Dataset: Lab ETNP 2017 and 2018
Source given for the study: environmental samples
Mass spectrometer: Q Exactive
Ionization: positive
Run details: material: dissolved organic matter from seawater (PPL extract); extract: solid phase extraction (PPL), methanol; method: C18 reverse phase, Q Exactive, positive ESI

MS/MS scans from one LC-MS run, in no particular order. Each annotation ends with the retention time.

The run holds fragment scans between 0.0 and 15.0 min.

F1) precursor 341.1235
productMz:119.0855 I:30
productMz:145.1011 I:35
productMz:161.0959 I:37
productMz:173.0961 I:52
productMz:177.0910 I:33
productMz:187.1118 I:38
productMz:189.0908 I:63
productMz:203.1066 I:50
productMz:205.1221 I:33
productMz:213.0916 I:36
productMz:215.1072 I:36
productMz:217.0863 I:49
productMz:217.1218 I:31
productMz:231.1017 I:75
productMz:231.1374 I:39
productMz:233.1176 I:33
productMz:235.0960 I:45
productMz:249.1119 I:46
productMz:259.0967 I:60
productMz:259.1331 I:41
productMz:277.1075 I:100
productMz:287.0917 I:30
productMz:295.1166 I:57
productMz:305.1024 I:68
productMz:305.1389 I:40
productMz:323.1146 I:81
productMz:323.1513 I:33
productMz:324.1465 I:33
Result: Likely formula C16H20O8 ([M+H]+, ion C16H21O8+). Estimated probability 0.97. Eluted at 4.0 min.
Peaks:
119.0855 C9H11+
145.1011 C11H13+ loss of C5H8O8
161.0959 C11H13O+ loss of C5H8O7
173.0961 C12H13O+ loss of C4H8O7
177.0910 C11H13O2+ loss of C5H8O6
187.1118 C13H15O+ loss of C3H6O7
189.0908 C12H13O2+ loss of C4H8O6
203.1066 C13H15O2+ loss of C3H6O6
205.1221 C13H17O2+ loss of C3H4O6
213.0916 C14H13O2+ loss of C2H8O6
215.1072 C14H15O2+ loss of C2H6O6
217.0863 C13H13O3+ loss of C3H8O5
217.1218 C14H17O2+ loss of C2H4O6
231.1017 C14H15O3+ loss of C2H6O5
233.1176 C14H17O3+ loss of C2H4O5
235.0960 C13H15O4+ loss of C3H6O4
249.1119 C14H17O4+ loss of C2H4O4
259.0967 C15H15O4+ loss of CH6O4
277.1075 C15H17O5+ loss of CH2O2 + H2O
287.0917 C16H15O5+ loss of 3 H2O
305.1024 C16H17O6+ loss of 2 H2O

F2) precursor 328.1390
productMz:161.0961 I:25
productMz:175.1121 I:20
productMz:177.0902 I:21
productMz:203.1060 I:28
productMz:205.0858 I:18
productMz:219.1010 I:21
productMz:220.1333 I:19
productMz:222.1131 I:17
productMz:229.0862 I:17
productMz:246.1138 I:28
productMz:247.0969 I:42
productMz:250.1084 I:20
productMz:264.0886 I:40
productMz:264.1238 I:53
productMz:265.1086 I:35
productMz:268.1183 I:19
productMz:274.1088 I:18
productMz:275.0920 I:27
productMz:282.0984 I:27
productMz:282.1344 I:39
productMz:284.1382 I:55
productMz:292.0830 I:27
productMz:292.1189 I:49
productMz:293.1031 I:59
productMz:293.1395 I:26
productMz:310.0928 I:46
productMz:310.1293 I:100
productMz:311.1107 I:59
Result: Composition C15H22NO7+; not identified further. Estimated probability 0.99. Eluted at 3.2 min.
Peaks:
161.0961 C11H13O+ loss of C4H9NO6
175.1121 C12H15O+ loss of C3H7NO6
177.0902 C11H13O2+ loss of C4H9NO5
203.1060 C13H15O2+ loss of C2H7NO5
205.0858 C12H13O3+ loss of C3H9NO4
219.1010 C13H15O3+ loss of C2H7NO4
220.1333 C13H18NO2+ loss of C2H4O5
222.1131 C12H16NO3+ loss of C3H6O4
229.0862 C14H13O3+ loss of CH9NO4
247.0969 C14H15O4+ loss of CH7NO3
250.1084 C13H16NO4+ loss of C2H6O3
264.1238 C14H18NO4+ loss of CH2O2 + H2O
268.1183 C13H18NO5+ loss of C2H4O2
275.0920 C15H15O5+ loss of 2 H2O + NH3
282.1344 C14H20NO5+ loss of CH2O2
292.1189 C15H18NO5+ loss of 2 H2O
310.1293 C15H20NO6+ loss of H2O

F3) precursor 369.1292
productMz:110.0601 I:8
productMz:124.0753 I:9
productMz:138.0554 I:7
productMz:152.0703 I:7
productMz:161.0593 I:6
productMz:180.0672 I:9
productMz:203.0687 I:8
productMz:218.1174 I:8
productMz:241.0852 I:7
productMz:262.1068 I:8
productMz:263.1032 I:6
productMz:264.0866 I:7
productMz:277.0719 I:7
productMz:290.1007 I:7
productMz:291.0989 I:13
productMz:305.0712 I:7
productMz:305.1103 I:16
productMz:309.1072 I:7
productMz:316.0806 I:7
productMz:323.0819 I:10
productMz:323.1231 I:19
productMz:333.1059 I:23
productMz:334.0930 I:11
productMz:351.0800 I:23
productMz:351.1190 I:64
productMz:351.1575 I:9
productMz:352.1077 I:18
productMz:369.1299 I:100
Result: Composition C16H21N2O8+; not identified further. Another ion of the same compound would help confirm this. Estimated probability 0.92. Eluted at 1.1 min.
Peaks:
110.0601 C6H8NO+
124.0753 C7H10NO+
138.0554 C7H8NO2+
152.0703 C8H10NO2+
161.0593 C10H9O2+
218.1174 C13H16NO2+ loss of C3H5NO6
241.0852 C15H13O3+ loss of CH8N2O5
262.1068 C14H16NO4+ loss of C2H5NO4
263.1032 C13H15N2O4+ loss of C3H6O4
264.0866 C13H14NO5+ loss of C3H7NO3
290.1007 C12H18O8+•
305.1103 C12H19NO8+•
323.1231 C15H19N2O6+ loss of CH2O2
334.0930 C16H16NO7+ loss of H2O + NH3
351.1190 C16H19N2O7+ loss of H2O
369.1299 precursor

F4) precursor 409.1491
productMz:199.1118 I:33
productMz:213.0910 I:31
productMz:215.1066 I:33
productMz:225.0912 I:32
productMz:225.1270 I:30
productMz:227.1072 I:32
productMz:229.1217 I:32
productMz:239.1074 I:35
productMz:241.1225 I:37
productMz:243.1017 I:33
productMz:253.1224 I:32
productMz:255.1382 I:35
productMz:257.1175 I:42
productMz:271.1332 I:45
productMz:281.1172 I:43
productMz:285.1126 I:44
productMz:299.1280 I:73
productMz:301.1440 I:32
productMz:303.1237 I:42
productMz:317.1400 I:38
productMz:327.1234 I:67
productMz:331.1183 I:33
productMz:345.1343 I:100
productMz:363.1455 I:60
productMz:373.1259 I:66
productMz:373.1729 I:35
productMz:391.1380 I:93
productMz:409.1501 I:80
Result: Composition C20H25O9+; not identified further. Estimated probability 1.00. Eluted at 4.5 min.
Peaks:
199.1118 C14H15O+
213.0910 C14H13O2+ loss of C6H12O7
215.1066 C14H15O2+ loss of C6H10O7
225.0912 C15H13O2+ loss of C5H12O7
225.1270 C16H17O+ loss of C4H8O8
227.1072 C15H15O2+ loss of C5H10O7
229.1217 C15H17O2+ loss of C5H8O7
239.1074 C16H15O2+ loss of C4H10O7
241.1225 C16H17O2+ loss of C4H8O7
243.1017 C15H15O3+ loss of C5H10O6
253.1224 C17H17O2+ loss of C3H8O7
255.1382 C17H19O2+ loss of C3H6O7
257.1175 C16H17O3+ loss of C4H8O6
271.1332 C17H19O3+ loss of C3H6O6
281.1172 C18H17O3+ loss of C2H8O6
285.1126 C17H17O4+ loss of C3H8O5
299.1280 C18H19O4+ loss of C2H6O5
301.1440 C18H21O4+ loss of C2H4O5
303.1237 C17H19O5+ loss of C3H6O4
327.1234 C19H19O5+ loss of CH6O4
331.1183 C18H19O6+ loss of C2H6O3
345.1343 C19H21O6+ loss of CH2O2 + H2O
391.1380 C20H23O8+ loss of H2O
409.1501 precursor

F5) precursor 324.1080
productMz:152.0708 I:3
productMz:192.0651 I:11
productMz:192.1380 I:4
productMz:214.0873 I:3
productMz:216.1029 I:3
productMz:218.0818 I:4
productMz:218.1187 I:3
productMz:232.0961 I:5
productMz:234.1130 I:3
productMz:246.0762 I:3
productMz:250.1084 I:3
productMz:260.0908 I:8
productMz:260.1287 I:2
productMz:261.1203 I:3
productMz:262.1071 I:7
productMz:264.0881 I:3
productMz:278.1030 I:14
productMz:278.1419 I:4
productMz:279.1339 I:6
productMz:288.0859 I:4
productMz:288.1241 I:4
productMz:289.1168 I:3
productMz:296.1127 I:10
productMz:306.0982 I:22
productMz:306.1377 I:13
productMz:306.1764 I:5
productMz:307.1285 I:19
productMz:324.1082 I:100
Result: Composition C15H18NO7+; not identified further. Estimated probability 0.91. Eluted at 2.5 min.
Peaks:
152.0708 C8H10NO2+ loss of C7H8O5
192.0651 C10H10NO3+ loss of C5H8O4
192.1380 C12H18NO+ loss of C3O6
214.0873 C13H12NO2+ loss of C2H6O5
216.1029 C13H14NO2+ loss of C2H4O5
218.0818 C12H12NO3+ loss of C3H6O4
232.0961 C13H14NO3+ loss of C2H4O4
234.1130 C13H16NO3+ loss of C2H2O4
246.0762 C13H12NO4+ loss of C2H6O3
250.1084 C13H16NO4+ loss of C2H2O3
262.1071 C14H16NO4+ loss of CH2O3
278.1030 C14H16NO5+ loss of CH2O2
288.0859 C15H14NO5+ loss of 2 H2O
296.1127 C14H18NO6+ loss of CO
306.0982 C15H16NO6+ loss of H2O
324.1082 precursor

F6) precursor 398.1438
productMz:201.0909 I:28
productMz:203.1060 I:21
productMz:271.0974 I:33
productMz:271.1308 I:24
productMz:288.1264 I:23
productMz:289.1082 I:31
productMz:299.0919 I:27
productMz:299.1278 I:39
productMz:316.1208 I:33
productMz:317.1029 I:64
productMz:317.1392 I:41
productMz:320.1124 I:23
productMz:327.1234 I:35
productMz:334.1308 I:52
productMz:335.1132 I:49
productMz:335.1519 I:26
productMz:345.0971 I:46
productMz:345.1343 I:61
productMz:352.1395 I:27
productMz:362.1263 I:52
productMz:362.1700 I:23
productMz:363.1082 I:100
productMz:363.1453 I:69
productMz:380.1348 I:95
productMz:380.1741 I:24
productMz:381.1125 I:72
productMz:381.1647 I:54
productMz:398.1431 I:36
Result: Composition C18H24NO9+; not identified further. Estimated probability 0.95. Eluted at 3.5 min.
Peaks:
201.0909 C13H13O2+ loss of C5H11NO7
203.1060 C13H15O2+ loss of C5H9NO7
271.0974 C16H15O4+ loss of C2H9NO5
299.0919 C17H15O5+ loss of CH9NO4
317.1029 C17H17O6+ loss of CH7NO3
320.1124 C16H18NO6+ loss of C2H6O3
335.1132 C17H19O7+ loss of CH5NO2
345.0971 C18H17O7+ loss of 2 H2O + NH3
352.1395 C17H22NO7+ loss of CH2O2
363.1082 C18H19O8+ loss of H2O + NH3
380.1348 C18H22NO8+ loss of H2O
398.1431 precursor

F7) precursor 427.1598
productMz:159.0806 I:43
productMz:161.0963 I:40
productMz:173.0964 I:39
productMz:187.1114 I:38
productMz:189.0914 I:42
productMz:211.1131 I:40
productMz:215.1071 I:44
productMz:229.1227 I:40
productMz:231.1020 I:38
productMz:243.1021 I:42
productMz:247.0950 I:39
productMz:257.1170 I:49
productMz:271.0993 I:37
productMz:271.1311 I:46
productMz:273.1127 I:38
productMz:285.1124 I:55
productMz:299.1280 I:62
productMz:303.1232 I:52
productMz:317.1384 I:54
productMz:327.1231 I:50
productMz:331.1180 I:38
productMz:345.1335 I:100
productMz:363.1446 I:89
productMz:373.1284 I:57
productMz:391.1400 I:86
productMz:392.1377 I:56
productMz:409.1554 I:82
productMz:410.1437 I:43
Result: Likely formula C20H26O10 ([M+H]+, ion C20H27O10+). Estimated probability 0.95. Eluted at 4.3 min.
Peaks:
159.0806 C11H11O+
161.0963 C11H13O+
173.0964 C12H13O+
187.1114 C13H15O+
189.0914 C12H13O2+
215.1071 C14H15O2+
229.1227 C15H17O2+ loss of C5H10O8
231.1020 C14H15O3+ loss of C6H12O7
243.1021 C15H15O3+ loss of C5H12O7
257.1170 C16H17O3+ loss of C4H10O7
273.1127 C16H17O4+ loss of C4H10O6
285.1124 C17H17O4+ loss of C3H10O6
299.1280 C18H19O4+ loss of C2H8O6
303.1232 C17H19O5+ loss of C3H8O5
317.1384 C18H21O5+ loss of C2H6O5
327.1231 C19H19O5+ loss of CH8O5
331.1180 C18H19O6+ loss of C2H8O4
345.1335 C19H21O6+ loss of CH6O4
363.1446 C19H23O7+ loss of CH2O2 + H2O
373.1284 C20H21O7+ loss of 3 H2O
391.1400 C20H23O8+ loss of 2 H2O

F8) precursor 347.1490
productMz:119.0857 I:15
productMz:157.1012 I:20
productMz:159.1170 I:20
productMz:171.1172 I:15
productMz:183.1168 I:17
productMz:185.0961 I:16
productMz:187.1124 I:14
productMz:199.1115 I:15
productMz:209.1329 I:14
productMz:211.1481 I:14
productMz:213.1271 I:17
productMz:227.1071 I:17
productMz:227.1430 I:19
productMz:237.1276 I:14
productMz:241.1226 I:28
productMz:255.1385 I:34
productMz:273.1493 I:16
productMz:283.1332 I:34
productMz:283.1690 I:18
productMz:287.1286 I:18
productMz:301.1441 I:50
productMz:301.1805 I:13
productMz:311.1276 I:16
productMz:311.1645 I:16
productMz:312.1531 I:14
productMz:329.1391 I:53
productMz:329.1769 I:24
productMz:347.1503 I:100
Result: Composition C19H23O6+; not identified further. Estimated probability 1.00. Eluted at 5.3 min.
Peaks:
119.0857 C9H11+
157.1012 C12H13+ loss of C7H10O6
159.1170 C12H15+ loss of C7H8O6
171.1172 C13H15+ loss of C6H8O6
183.1168 C14H15+ loss of C5H8O6
185.0961 C13H13O+ loss of C6H10O5
187.1124 C13H15O+ loss of C6H8O5
199.1115 C14H15O+ loss of C5H8O5
209.1329 C16H17+ loss of C3H6O6
211.1481 C16H19+ loss of C3H4O6
213.1271 C15H17O+ loss of C4H6O5
227.1071 C15H15O2+ loss of C4H8O4
227.1430 C16H19O+ loss of C3H4O5
237.1276 C17H17O+ loss of C2H6O5
241.1226 C16H17O2+ loss of C3H6O4
255.1385 C17H19O2+ loss of C2H4O4
273.1493 C17H21O3+ loss of C2H2O3
283.1332 C18H19O3+ loss of CH2O2 + H2O
287.1286 C17H19O4+ loss of C2H4O2
301.1441 C18H21O4+ loss of CH2O2
311.1276 C19H19O4+ loss of 2 H2O
329.1391 C19H21O5+ loss of H2O
347.1503 precursor

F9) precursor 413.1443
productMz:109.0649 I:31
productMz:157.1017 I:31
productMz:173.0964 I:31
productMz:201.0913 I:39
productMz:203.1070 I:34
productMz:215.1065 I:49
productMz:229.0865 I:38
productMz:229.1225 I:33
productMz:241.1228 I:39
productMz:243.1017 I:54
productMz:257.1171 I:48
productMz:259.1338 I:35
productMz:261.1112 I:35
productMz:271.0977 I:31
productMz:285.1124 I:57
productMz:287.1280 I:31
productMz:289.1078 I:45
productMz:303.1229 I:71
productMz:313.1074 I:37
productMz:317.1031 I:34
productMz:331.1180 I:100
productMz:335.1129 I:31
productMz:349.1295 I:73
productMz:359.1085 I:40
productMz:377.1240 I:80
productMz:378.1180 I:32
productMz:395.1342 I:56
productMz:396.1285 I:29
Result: Likely formula C19H24O10 ([M+H]+, ion C19H25O10+). Estimated probability 0.96. Eluted at 3.9 min.
Peaks:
109.0649 C7H9O+
157.1017 C12H13+
173.0964 C12H13O+
201.0913 C13H13O2+
203.1070 C13H15O2+
215.1065 C14H15O2+ loss of C5H10O8
229.0865 C14H13O3+ loss of C5H12O7
229.1225 C15H17O2+ loss of C4H8O8
241.1228 C16H17O2+ loss of C3H8O8
243.1017 C15H15O3+ loss of C4H10O7
257.1171 C16H17O3+ loss of C3H8O7
259.1338 C16H19O3+ loss of C3H6O7
285.1124 C17H17O4+ loss of C2H8O6
287.1280 C17H19O4+ loss of C2H6O6
289.1078 C16H17O5+ loss of C3H8O5
303.1229 C17H19O5+ loss of C2H6O5
313.1074 C18H17O5+ loss of CH8O5
317.1031 C17H17O6+ loss of C2H8O4
331.1180 C18H19O6+ loss of CH6O4
335.1129 C17H19O7+ loss of C2H6O3
377.1240 C19H21O8+ loss of 2 H2O
395.1342 C19H23O9+ loss of H2O

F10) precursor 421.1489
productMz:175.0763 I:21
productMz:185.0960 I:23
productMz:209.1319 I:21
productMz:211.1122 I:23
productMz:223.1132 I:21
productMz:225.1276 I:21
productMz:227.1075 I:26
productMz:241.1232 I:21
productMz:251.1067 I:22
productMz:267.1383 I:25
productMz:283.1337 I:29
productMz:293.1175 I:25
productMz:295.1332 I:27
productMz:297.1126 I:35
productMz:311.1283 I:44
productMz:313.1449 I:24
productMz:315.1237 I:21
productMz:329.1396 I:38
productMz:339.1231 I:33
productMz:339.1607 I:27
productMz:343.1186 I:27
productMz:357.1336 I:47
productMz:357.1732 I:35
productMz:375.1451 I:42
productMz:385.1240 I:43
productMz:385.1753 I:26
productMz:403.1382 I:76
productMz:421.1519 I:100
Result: Composition C21H25O9+; not identified further. Estimated probability 0.92. Eluted at 4.5 min.
Peaks:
175.0763 C11H11O2+
185.0960 C13H13O+
209.1319 C16H17+
211.1122 C15H15O+
225.1276 C16H17O+ loss of C5H8O8
227.1075 C15H15O2+ loss of C6H10O7
241.1232 C16H17O2+ loss of C5H8O7
251.1067 C17H15O2+ loss of C4H10O7
267.1383 C18H19O2+ loss of C3H6O7
283.1337 C18H19O3+ loss of C3H6O6
293.1175 C19H17O3+ loss of C2H8O6
295.1332 C19H19O3+ loss of C2H6O6
297.1126 C18H17O4+ loss of C3H8O5
311.1283 C19H19O4+ loss of C2H6O5
315.1237 C18H19O5+ loss of C3H6O4
339.1231 C20H19O5+ loss of CH6O4
343.1186 C19H19O6+ loss of C2H6O3
357.1336 C20H21O6+ loss of CH2O2 + H2O
375.1451 C20H23O7+ loss of CH2O2
403.1382 C21H23O8+ loss of H2O
421.1519 precursor

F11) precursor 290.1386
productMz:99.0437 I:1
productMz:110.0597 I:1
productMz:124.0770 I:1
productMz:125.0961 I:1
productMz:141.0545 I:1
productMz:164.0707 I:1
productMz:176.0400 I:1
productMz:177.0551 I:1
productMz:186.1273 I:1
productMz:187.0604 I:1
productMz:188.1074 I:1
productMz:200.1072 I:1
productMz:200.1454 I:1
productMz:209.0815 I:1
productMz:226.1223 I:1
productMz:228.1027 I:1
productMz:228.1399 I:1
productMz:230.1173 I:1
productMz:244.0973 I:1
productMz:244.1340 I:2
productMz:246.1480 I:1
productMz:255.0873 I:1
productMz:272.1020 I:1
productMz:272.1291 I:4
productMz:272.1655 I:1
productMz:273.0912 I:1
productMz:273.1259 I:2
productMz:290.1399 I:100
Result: Composition C16H20NO4+; not identified further. Estimated probability 0.99. Eluted at 2.0 min.
Peaks:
99.0437 C5H7O2+ loss of C11H13NO2
110.0597 C6H8NO+ loss of C10H12O3
125.0961 C8H13O+ loss of C8H7NO3
141.0545 C7H9O3+ loss of C9H11NO
164.0707 C9H10NO2+ loss of C7H10O2
177.0551 C10H9O3+ loss of C6H11NO
186.1273 C13H16N+ loss of C3H4O4
188.1074 C12H14NO+ loss of C4H6O3
200.1072 C13H14NO+ loss of C3H6O3
209.0815 C11H13O4+ loss of C5H7N
226.1223 C15H16NO+ loss of CH2O2 + H2O
228.1027 C14H14NO2+ loss of C2H6O2
230.1173 C14H16NO2+ loss of C2H4O2
244.0973 C14H14NO3+ loss of C2H6O
244.1340 C15H18NO2+ loss of CH2O2
246.1480 C15H20NO2+ loss of CO2
272.1291 C16H18NO3+ loss of H2O
290.1399 precursor
Structure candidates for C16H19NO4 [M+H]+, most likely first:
Pseudolycorine, COc1cc2c(cc1O)C1C(O)C(O)C=C3CCN(C2)C31: 0.14
something else: 0.86

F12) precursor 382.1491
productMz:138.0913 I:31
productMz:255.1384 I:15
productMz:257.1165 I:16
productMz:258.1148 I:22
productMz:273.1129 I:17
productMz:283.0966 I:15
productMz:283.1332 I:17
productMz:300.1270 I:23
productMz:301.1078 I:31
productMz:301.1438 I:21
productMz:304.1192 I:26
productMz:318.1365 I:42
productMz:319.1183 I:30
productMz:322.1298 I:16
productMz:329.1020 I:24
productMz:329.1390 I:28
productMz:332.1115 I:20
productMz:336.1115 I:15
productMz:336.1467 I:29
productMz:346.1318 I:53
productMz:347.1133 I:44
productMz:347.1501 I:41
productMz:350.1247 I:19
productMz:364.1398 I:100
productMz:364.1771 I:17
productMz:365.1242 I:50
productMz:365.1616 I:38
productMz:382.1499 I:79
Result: Composition C18H24NO8+; not identified further. Estimated probability 1.00. Eluted at 4.0 min.
Peaks:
255.1384 C17H19O2+ loss of CH5NO6
257.1165 C16H17O3+ loss of C2H7NO5
273.1129 C16H17O4+ loss of C2H7NO4
283.0966 C17H15O4+ loss of CH9NO4
301.1078 C17H17O5+ loss of CH7NO3
319.1183 C17H19O6+ loss of CH5NO2
329.1020 C18H17O6+ loss of 2 H2O + NH3
347.1133 C18H19O7+ loss of H2O + NH3
364.1398 C18H22NO7+ loss of H2O
365.1242 C18H21O8+ loss of NH3
382.1499 precursor

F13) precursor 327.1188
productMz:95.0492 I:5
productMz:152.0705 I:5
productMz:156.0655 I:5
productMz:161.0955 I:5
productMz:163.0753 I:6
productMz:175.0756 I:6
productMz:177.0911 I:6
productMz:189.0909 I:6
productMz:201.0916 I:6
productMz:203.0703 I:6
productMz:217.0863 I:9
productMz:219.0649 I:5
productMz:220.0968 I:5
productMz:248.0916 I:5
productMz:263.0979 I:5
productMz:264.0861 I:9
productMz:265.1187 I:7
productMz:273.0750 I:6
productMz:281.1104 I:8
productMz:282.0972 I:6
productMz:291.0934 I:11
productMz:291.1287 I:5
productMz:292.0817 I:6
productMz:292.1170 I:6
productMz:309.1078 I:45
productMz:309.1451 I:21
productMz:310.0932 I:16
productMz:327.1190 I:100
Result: Composition C14H19N2O7+; not identified further. Estimated probability 0.95. Eluted at 1.9 min.
Peaks:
95.0492 C6H7O+
152.0705 C8H10NO2+ loss of C6H9NO5
156.0655 C7H10NO3+ loss of C7H9NO4
161.0955 C11H13O+ loss of C3H6N2O6
163.0753 C10H11O2+ loss of C4H8N2O5
175.0756 C11H11O2+ loss of C3H8N2O5
177.0911 C11H13O2+ loss of C3H6N2O5
189.0909 C12H13O2+ loss of C2H6N2O5
201.0916 C13H13O2+ loss of CH6N2O5
203.0703 C12H11O3+ loss of C2H8N2O4
217.0863 C13H13O3+ loss of CH6N2O4
219.0649 C12H11O4+ loss of C2H8N2O3
220.0968 C12H14NO3+ loss of C2H5NO4
248.0916 C13H14NO4+ loss of CH5NO3
264.0861 C13H14NO5+ loss of CH5NO2
265.1187 C13H17N2O4+ loss of CH2O3
282.0972 C13H16NO6+ loss of CH3NO
292.0817 C14H14NO6+ loss of H2O + NH3
309.1078 C14H17N2O6+ loss of H2O
310.0932 C14H16NO7+ loss of NH3
327.1190 precursor
